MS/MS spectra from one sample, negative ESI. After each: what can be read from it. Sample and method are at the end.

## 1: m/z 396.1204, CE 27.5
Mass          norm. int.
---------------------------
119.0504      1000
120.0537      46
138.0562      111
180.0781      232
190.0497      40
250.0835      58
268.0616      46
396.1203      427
C20H18N3O6-; most likely C20H19N3O6 as [M-H]-. No structure assigned.
Peaks:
119.0504: C8H7O-
138.0562: C7H8NO2-
180.0781: C8H10N3O2-
250.0835: C11H12N3O4-
268.0616: C15H10NO4-
396.1203: C20H18N3O6- (precursor)

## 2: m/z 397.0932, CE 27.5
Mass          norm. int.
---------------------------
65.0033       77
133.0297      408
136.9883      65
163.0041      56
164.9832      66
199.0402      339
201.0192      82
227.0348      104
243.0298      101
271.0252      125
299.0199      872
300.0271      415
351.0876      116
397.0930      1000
Ion formula C21H17O8-; adduct and structure open.
Peaks:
65.0033: C4HO-
133.0297: C8H5O2-
199.0402: C12H7O3-
227.0348: C13H7O4-
243.0298: C13H7O5-
300.0271: C15H8O7-•
351.0876: C20H15O6-
397.0930: C21H17O8- (precursor)

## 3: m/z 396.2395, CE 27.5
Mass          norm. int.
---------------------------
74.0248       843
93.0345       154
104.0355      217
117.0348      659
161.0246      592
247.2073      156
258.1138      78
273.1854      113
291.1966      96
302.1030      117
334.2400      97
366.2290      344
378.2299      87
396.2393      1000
Tentative composition C21H34NO6-.
Peaks:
74.0248: C2H4NO2-
93.0345: C6H5O-
104.0355: C3H6NO3-
117.0348: C8H5O-
161.0246: C9H5O3-
247.2073: C17H27O-
273.1854: C18H25O2-
291.1966: C18H27O3-
334.2400: C20H32NO3-
366.2290: C20H32NO5-
378.2299: C21H32NO5-
396.2393: C21H34NO6- (precursor)

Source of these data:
Species named by the depositors: Scutellaria barbata
MS platform: Q Exactive
Project: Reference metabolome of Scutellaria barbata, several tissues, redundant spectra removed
